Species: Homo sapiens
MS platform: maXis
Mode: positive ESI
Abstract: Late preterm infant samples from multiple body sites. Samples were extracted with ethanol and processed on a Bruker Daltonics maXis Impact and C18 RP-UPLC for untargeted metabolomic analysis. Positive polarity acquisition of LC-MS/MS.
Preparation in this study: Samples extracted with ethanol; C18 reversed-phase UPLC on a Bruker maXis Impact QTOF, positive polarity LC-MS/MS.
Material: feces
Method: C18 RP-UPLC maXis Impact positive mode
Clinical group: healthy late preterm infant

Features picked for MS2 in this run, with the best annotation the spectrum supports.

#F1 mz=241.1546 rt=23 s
large (over 25%): 241.155 [precursor]. medium (5 to 25%): 84.081 [C5H10N+ (C7H11NO3 lost)]; 128.107 [C7H14NO+ (C5H7NO2 lost)]; 196.096 [C10H14NO3+ (C2H7N lost)]. small (up to 5%): 58.064 [C3H8N+ (C9H13NO3 lost)]; 70.068; 98.098 [C6H12N+ (C6H9NO3 lost)]; 110.058; 116.070 [C5H10NO2+ (C7H11NO lost)]; 126.093; 144.101 [C7H14NO2+ (C5H7NO lost)]; 158.083 [C7H12NO3+ (C5H9N lost)]; 168.104 [C9H14NO2+ (C3H7NO lost)]; 213.157.
Call: Composition C12H21N2O3+; not identified further.

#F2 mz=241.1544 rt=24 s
large (over 25%): 241.154 [precursor]. medium (5 to 25%): 84.081 [C5H10N+ (C7H11NO3 lost)]; 196.097 [C10H14NO3+ (C2H7N lost)]. small (up to 5%): 70.067 [C4H8N+ (C8H13NO3 lost)]; 98.096 [C6H12N+ (C6H9NO3 lost)]; 100.112 [C6H14N+ (C6H7NO3 lost)]; 105.035 [C7H5O+ (C5H16N2O2 lost)]; 114.053; 116.109 [C6H14NO+ (C6H7NO2 lost)]; 126.055 [C6H8NO2+ (C6H13NO lost)]; 128.107 [C7H14NO+ (C5H7NO2 lost)]; 144.100; 146.997; 168.102 [C9H14NO2+ (C3H7NO lost)]; 197.102; 213.159 [C11H21N2O2+ (CO lost)].
Call: Composition C12H21N2O3+; not identified further.

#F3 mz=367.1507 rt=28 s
large (over 25%): 144.080 [C10H10N+]; 156.081 [C11H10N+]; 160.076 [C10H10NO+]; 168.081 [C12H10N+ (C5H13NO7 lost)]; 170.060 [C11H8NO+ (C6H15NO6 lost)]; 182.060 [C12H8NO+ (C5H15NO6 lost)]; 184.075 [C12H10NO+ (C5H13NO6 lost)]; 188.071 [C11H10NO2+ (C6H13NO5 lost)]; 202.087 [C12H12NO2+ (C5H11NO5 lost)]; 212.071; 230.081 [C13H12NO3+ (C4H11NO4 lost)]; 332.113 [C17H18NO6+ (H2O + NH3 lost)]. medium (5 to 25%): 130.065 [C9H8N+]; 157.085; 158.097 [C11H12N+]; 228.066; 229.097 [C13H13N2O2+ (C4H10O5 lost)]; 258.113 [C15H16NO3+ (C2H7NO4 lost)].
Call: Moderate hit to 1-beta-D-Glucopyranosyl-L-tryptophan, NC(Cc1cn(C2OC(CO)C(O)C(O)C2O)c2ccccc12)C(=O)O; C17H22N2O7 as [M+H]+. The formula is firmer than the structure. Belongs to Nucleosides, nucleotides, and analogues > Nucleoside and nucleotide analogues.

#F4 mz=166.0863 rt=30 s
large (over 25%): 103.054 [C8H7+ (CH5NO2 lost)]; 120.081 [C8H10N+ phenylalanine immonium]. medium (5 to 25%): 91.054 [C7H7+ benzyl/tropylium]; 93.070 [C7H9+ (piece *Cc1ccccc1)]; 95.050 [C6H7O+ (C3H5NO lost)]; 104.057; 105.045; 121.084. small (up to 5%): 77.038; 79.055 [C6H7+ (piece *c1ccccc1)]; 107.049; 119.072.
Call: Level 2: Phenylalanine | C9H11NO2 | [M+H]+ | NC(Cc1ccccc1)C(=O)O. Class: Organic acids and derivatives > Carboxylic acids and derivatives.

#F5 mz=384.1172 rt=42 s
large (over 25%): 252.073 [C9H10N5O4+ (piece *n1cnc2c(NC(CC(=O)O)C(=O)O)ncnc21)]. medium (5 to 25%): 136.062; 162.079 [C7H8N5+]; 188.058 [C8H6N5O+ (C6H12O7 lost)]; 192.053; 206.069; 234.064 [C9H8N5O3+ (C5H10O5 lost)]; 253.077. small (up to 5%): 163.082; 384.116 [precursor].
Call: [M+H]+, C14H17N5O8, O=C(O)CC(Nc1ncnc2c1ncn2C1OC(CO)C(O)C1O)C(=O)O, S-N6-succinyladenosine [level 2]. Belongs to Purine nucleosides.

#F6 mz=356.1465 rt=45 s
large (over 25%): 84.045 [C4H6NO+]; 116.071 [C5H10NO2+]; 167.082 [C8H11N2O2+ (C7H11NO5 lost)]; 195.077 [C9H11N2O3+ (C6H11NO4 lost)]. medium (5 to 25%): 70.067 [C4H8N+]; 102.056 [C4H8NO2+]; 105.033 [C7H5O+]; 129.068 [C5H9N2O2+]; 157.086 [C8H13O3+ (C7H9N3O4 lost)]; 163.076 [C10H11O2+ (C5H11N3O5 lost)]; 213.086 [C9H13N2O4+ (C6H9NO3 lost)]; 227.103 [C10H15N2O4+ (C5H7NO3 lost)]. small (up to 5%): 117.076; 181.097 [C9H13N2O2+ (C6H9NO5 lost)]; 209.070; 214.088; 237.067 [C14H9N2O2+ (CH13NO5 lost)]; 241.080 [C10H13N2O5+ (C5H9NO2 lost)].
Call: Composition C15H22N3O7+; not identified further.
Structure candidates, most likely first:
- Glu-Glu-Pro, NC(CCC(=O)O)C(=O)NC(CCC(=O)O)C(=O)N1CCCC1C(=O)O as [M+H-H2O]+: 0.19
- O=C(O)CCC(NC(=O)C1CCC(=O)N1)C(=O)N1CCCC1C(=O)O as [M+H]+ (in silico): 0.15
- not listed: 0.66

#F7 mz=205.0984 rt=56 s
large (over 25%): 118.066 [C8H8N+ (piece *c1c[nH]c2ccccc12)]; 132.082 [C9H10N+ (piece *Cc1c[nH]c2ccccc12)]; 143.074; 144.081 [C10H10N+ (CH3NO2 lost)]; 146.061 [C9H8NO+ (C2H5NO lost)]. medium (5 to 25%): 91.055 [C7H7+ (C4H6N2O2 lost)]; 115.055 [C9H7+ (C2H6N2O2 lost)]; 117.060; 119.069; 130.066 [C9H8N+ indolylmethyl (quinolinium)]; 142.066 [C10H8N+ (CH5NO2 lost)]; 147.065; 159.093 [C10H11N2+ tryptophan immonium]; 170.061 [C11H8NO+ (H2O + NH3 lost)]; 188.072 [C11H10NO2+ (NH3 lost)]. small (up to 5%): 131.070; 155.062; 160.078.
Call: Putatively Tryptophan (C11H12N2O2, [M+H]+): [nH]1cc(CC(N)C(=O)O)c2ccccc12

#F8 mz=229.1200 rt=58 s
large (over 25%): 84.045 [C4H6NO+ (C6H11NO3 lost)]; 86.097 [C5H12N+ (C5H5NO4 lost)]; 149.062; 183.117. medium (5 to 25%): 70.069; 72.081 [C4H10N+ (C6H7NO4 lost)]; 105.035 [C7H5O+ (C3H12N2O3 lost)]; 116.071 [C5H10NO2+ (C5H7NO2 lost)]; 118.085 [C5H12NO2+ (C5H5NO2 lost)]; 128.035 [C5H6NO3+ (C5H11NO lost)]; 138.090 [C8H12NO+ (C2H5NO3 lost)]; 217.074. small (up to 5%): 142.089.
Call: Ion C10H17N2O4+, likely [M+H]+ of C10H16N2O4; structure open.
Structure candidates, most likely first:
- Pyroglutamylvaline, CC(C)C(NC(=O)C1CCC(=O)N1)C(=O)O as [M+H]+: 0.08
- H-glu-val-oh, CC(C)C(NC(=O)C(N)CCC(=O)O)C(=O)O as [M+H-H2O]+: 0.05
- not listed: 0.87

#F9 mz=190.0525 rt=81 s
large (over 25%): 162.057 [C6H12NO2S+ (CO lost)]. medium (5 to 25%): 89.039 [C7H5+ (H7NO3S lost)]; 116.050; 144.046 [C6H10NOS+ (CH2O2 lost)]; 163.063. small (up to 5%): 117.055; 134.062 [C5H12NOS+ (C2O2 lost)].
Call: Ion C7H12NO3S+, likely [M+H]+ of C7H11NO3S; structure open. Class: Carboxylic acids and derivatives.
Structure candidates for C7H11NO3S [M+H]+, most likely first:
- CC(NC1CCSC1=O)C(=O)O: 0.11
- CC1(C)SCC(C(=O)O)N1C=O: 0.10
- 3-[formyl(methyl)amino]thiolane-3-carboxylic acid, CN(C=O)C1(C(=O)O)CCSC1: 0.05
- 3-formyl-5,5-dimethyl-1,3-thiazolidine-4-carboxylic acid, CC1(C)SCN(C=O)C1C(=O)O: 0.04
- 6,6-dimethyl-5-oxothiomorpholine-3-carboxylic acid, CC1(C)SCC(C(=O)O)NC1=O: 0.04
- not listed: 0.66

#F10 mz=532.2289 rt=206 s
large (over 25%): 126.028; 267.169; 295.219. medium (5 to 25%): 145.107; 157.109 [C6H13N4O+]; 159.125 [C6H15N4O+]; 211.157; 251.191; 253.207; 268.173; 277.209; 285.144; 327.194; 335.252; 353.265 [C17H33N6O2+ (C3H2NO6P lost)]; 460.273; 478.285; 515.204 [C20H32N6O8P+ (NH3 lost)].
Call: Formula only (level 4): C20H34N7O8P, [M+H]+.

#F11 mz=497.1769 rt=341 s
large (over 25%): 233.078 [C11H14NaO4+]; 381.094 [C19H18NaO7+ (C6H12O2 lost)]; 497.177 [precursor]. medium (5 to 25%): 382.096. small (up to 5%): 149.061; 157.083; 234.081; 261.110; 305.099; 381.035.
Call: Ion C25H30NaO9+, likely [M+Na]+ of C25H30O9; structure open. Class: Benzene and substituted derivatives.

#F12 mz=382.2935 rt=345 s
large (over 25%): 85.029 [C4H5O2+]; 109.100 [C8H13+]; 144.101 [C7H14NO2+]; 382.293 [precursor]. medium (5 to 25%): 69.070 [C5H9+]; 81.070 [C6H9+]; 95.084; 97.101 [C7H13+]; 105.068; 121.100 [C9H13+]; 123.116 [C9H15+]; 135.116 [C10H15+]; 151.111 [C10H15O+]; 153.127 [C10H17O+]; 161.131 [C12H17+]; 180.989; 255.161 [C14H23O4+ (C8H17N lost)]; 267.159 [C15H23O4+ (C7H17N lost)].
Call: Composition C22H40NO4+; not identified further.

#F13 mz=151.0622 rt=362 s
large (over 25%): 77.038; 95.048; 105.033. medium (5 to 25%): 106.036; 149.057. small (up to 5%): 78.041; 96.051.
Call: Ion C6H7N4O+, likely [M+H]+ of C6H6N4O; structure open.

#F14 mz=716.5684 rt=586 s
large (over 25%): 264.268 [C18H34N+]; 518.493 [C34H64NO2+ (C6H14O7 lost)]. medium (5 to 25%): 252.268 [C17H34N+]; 265.271; 272.259 [C16H34NO2+]; 282.279 [C18H36NO+]; 506.494 [C33H64NO2+]; 519.497; 520.505 [C34H66NO2+ (C6H12O7 lost)]; 536.504 [C34H66NO3+ (C6H12O6 lost)]; 537.506; 698.557 [C40H76NO8+ (H2O lost)]. small (up to 5%): 253.273; 266.278; 283.282; 507.497; 521.512; 699.562.
Call: Ion C40H78NO9+, likely [M+H]+ of C40H77NO9; structure open. Class: Sphingolipids.

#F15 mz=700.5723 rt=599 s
large (over 25%): 264.269 [C18H34N+]. medium (5 to 25%): 252.268 [C17H34N+]; 265.271; 282.279 [C18H36NO+]; 502.498 [C34H64NO+ (C6H14O7 lost)]; 520.509 [C34H66NO2+ (C6H12O6 lost)]; 521.513; 682.562 [C40H76NO7+ (H2O lost)]. small (up to 5%): 184.073; 253.275; 256.262; 266.277; 283.281; 490.499; 503.506; 504.511; 683.563.
Call: hexosylceramide; HexCer 18:1;O2/16:0; C40H77NO8; [M+H]+.

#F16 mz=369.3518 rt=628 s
large (over 25%): 95.086 [C7H11+]; 109.101 [C8H13+]; 133.101 [C10H13+]; 135.117 [C10H15+]; 147.117 [C11H15+]; 161.132 [C12H17+]; 175.148 [C13H19+ (C14H26 lost)]; 369.351 [precursor]. medium (5 to 25%): 93.070 [C7H9+]; 105.070 [C8H9+]; 107.085 [C8H11+]; 119.085 [C9H11+]; 121.101 [C9H13+]; 123.117 [C9H15+]; 148.120; 149.132 [C11H17+]; 201.163 [C15H21+ (C12H24 lost)]; 215.179 [C16H23+ (C11H22 lost)].
Call: Composition C27H45+; not identified further. Class: Steroids and steroid derivatives.

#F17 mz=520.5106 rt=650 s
large (over 25%): 264.269 [C18H34N+]. medium (5 to 25%): 252.270 [C17H34N+]; 265.272; 282.280 [C18H36NO+]. small (up to 5%): 236.238; 253.273; 283.283.
Call: ceramide; Cer 18:1;O2/16:0; C34H67NO3; [M+H-H2O]+.

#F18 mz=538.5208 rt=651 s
large (over 25%): 264.269 [C18H34N+]. medium (5 to 25%): 252.269 [C17H34N+]; 265.272; 282.279 [C18H36NO+]. small (up to 5%): 236.237; 253.272; 283.283; 520.509.
Call: Level 3: Cer 18:1;O2/16:0 | C34H67NO3 | [M+H]+.
